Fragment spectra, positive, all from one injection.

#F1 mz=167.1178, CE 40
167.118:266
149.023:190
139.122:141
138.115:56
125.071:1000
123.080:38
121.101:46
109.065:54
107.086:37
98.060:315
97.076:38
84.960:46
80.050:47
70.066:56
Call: Ion formula C9H15N2O+; adduct and structure open. RT 1058 s.
Peak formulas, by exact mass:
  167.118: C9H15N2O+ precursor
  125.071: C6H9N2O+ (C3H6 lost)
  109.065: C7H9O+ (C2H6N2 lost)
  98.060: C5H8NO+ (C4H7N lost)
  80.050: C5H6N+ (C4H9NO lost)
  70.066: C4H8N+ (C5H7NO lost)

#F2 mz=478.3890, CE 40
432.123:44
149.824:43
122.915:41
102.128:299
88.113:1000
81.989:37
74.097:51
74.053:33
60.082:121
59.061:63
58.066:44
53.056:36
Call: Ion formula C29H52NO4+; adduct and structure open. RT 1066 s.
Peak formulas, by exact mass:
  102.128: C6H16N+
  88.113: C5H14N+
  74.097: C4H12N+
  60.082: C3H10N+
  58.066: C3H8N+

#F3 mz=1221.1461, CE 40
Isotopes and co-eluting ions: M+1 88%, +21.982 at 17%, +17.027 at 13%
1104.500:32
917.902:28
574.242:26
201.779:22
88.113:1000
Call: Unknown. RT 1075 s.

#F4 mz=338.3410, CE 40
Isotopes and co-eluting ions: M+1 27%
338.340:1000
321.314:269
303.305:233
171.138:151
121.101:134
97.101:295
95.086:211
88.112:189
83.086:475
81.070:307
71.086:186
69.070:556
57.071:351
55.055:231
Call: Level 3: C22H43NO | [M+H]+ | FA 22:1 amide or isomer. The chain is known only by its carbons and double bonds. RT 1078 s.
Peak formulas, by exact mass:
  338.340: C22H44NO+ precursor
  303.305: C22H39+ (H2O + NH3 lost)
  121.101: C9H13+
  97.101: C7H13+
  95.086: C7H11+
  83.086: C6H11+
  81.070: C6H9+
  71.086: C5H11+
  69.070: C5H9+
  57.071: C4H9+
  55.055: C4H7+

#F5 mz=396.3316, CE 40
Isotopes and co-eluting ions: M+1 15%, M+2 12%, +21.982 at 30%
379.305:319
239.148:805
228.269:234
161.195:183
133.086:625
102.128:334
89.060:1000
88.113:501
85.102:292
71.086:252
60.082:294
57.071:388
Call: Ion formula C20H46NO6+; adduct and structure open. Class: Organooxygen compounds. RT 1095 s.
Peak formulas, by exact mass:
  379.305: C20H43O6+ (NH3 lost)
  228.269: C15H34N+ (C5H12O6 lost)
  133.086: C6H13O3+
  89.060: C4H9O2+
  85.102: C6H13+
  71.086: C5H11+
  57.071: C4H9+

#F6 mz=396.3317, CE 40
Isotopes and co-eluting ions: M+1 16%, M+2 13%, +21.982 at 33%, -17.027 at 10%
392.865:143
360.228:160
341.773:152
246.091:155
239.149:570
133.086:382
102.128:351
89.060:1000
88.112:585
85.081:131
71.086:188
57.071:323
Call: Ion formula C20H46NO6+; adduct and structure open. RT 1117 s.
Peak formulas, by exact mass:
  239.149: C10H23O6+ (C10H23N lost)
  133.086: C6H13O3+
  89.060: C4H9O2+
  71.086: C5H11+
  57.071: C4H9+

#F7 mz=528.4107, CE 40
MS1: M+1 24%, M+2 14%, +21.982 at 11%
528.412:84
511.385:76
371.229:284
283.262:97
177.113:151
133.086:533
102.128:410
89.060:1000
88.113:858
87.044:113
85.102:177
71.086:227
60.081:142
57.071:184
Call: Ion formula C26H58NO9+; adduct and structure open. RT 1117 s.
Peak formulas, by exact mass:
  528.412: C26H58NO9+ precursor
  511.385: C26H55O9+ (NH3 lost)
  371.229: C16H35O9+ (C10H23N lost)
  283.262: C18H35O2+
  177.113: C8H17O4+
  133.086: C6H13O3+
  89.060: C4H9O2+
  87.044: C4H7O2+
  85.102: C6H13+
  71.086: C5H11+
  57.071: C4H9+

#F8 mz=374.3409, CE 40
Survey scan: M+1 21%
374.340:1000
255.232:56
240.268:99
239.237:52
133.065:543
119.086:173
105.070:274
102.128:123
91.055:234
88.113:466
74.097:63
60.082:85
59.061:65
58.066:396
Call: No confident match or formula. RT 1139 s.

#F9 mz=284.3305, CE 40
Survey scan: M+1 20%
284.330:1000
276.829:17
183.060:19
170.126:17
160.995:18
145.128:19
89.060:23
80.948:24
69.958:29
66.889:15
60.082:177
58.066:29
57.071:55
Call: Ion formula C19H42N+; adduct and structure open. RT 1140 s.
Peak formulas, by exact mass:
  284.330: C19H42N+ precursor
  60.082: C3H10N+
  58.066: C3H8N+
  57.071: C4H9+

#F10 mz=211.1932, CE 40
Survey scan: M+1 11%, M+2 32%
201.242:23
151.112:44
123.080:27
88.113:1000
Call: Unknown. RT 1141 s.

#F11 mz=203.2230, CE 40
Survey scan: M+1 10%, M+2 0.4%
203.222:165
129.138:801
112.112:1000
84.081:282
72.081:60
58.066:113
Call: Level 2: Spermine | C10H26N4 | [M+H]+ | NCCCNCCCCNCCCN. RT 1141 s.
Peak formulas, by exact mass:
  203.222: C10H27N4+ precursor
  129.138: C7H17N2+ (piece *CCCCNCCCN)
  84.081: C5H10N+ (C5H17N3 lost)
  72.081: C4H10N+ (C6H17N3 lost)
  58.066: C3H8N+ (C7H19N3 lost)

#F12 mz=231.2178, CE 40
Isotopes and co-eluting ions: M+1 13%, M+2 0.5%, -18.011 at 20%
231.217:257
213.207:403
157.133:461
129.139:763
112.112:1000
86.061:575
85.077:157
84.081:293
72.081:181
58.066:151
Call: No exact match. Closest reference: N1-acetylspermine, CC(=O)NCCCNCCCCNCCCN ([M+H]+ 245.2336), shifted by -14.0157 (-CH2). Ion C11H27N4O+, neutral C11H26N4O. Probably one CH2 fewer (demethylated form or lower homolog); the site is not known. Treat the relationship as a lead only. RT 1141 s.
Peak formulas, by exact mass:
  231.217: C11H27N4O+ precursor
  157.133: C8H17N2O+ (C3H10N2 lost)
  129.139: C7H17N2+ (C4H10N2O lost)
  112.112: C7H14N+ (C4H13N3O lost)
  86.061: C4H8NO+ (C7H19N3 lost)
  85.077: C4H9N2+ (C7H18N2O lost)
  84.081: C5H10N+ (C6H17N3O lost)
  72.081: C4H10N+ (C7H17N3O lost)
  58.066: C3H8N+ (C8H19N3O lost)

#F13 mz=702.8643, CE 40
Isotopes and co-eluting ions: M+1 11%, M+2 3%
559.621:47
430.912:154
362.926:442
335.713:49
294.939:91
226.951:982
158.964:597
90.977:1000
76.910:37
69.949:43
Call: Unassigned. RT 1143 s.

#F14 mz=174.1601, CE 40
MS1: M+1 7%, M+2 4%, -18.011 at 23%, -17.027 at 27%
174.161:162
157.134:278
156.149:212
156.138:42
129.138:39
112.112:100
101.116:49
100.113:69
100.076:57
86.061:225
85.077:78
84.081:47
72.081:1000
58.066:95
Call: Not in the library, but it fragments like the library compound (CCCC(=O)NCCCCNCCCN) offset by -42.0470 = -C3H6. Formula C8H19N3O, [M+H]+. The link is tentative. RT 1144 s.
Peak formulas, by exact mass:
  174.161: C8H20N3O+ precursor
  157.134: C8H17N2O+ (NH3 lost)
  129.138: C7H17N2+ (CH3NO lost)
  112.112: C7H14N+ (CH6N2O lost)
  100.076: C5H10NO+ (C3H10N2 lost)
  86.061: C4H8NO+ (C4H12N2 lost)
  84.081: C5H10N+ (C3H10N2O lost)
  72.081: C4H10N+ (C4H10N2O lost)
  58.066: C3H8N+ (C5H12N2O lost)

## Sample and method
Organism or sample type: Mus musculus
Acquired on: Thermo Q Exactive Plus Orbitrap
Sample metadata: treatment: sham surgery (control); time: 3 days post-surgery; method: positive ion mode, reversed phase C18; material: heart; genotype: Fgf21 floxed control (wild type); sample source: Heart
Dataset: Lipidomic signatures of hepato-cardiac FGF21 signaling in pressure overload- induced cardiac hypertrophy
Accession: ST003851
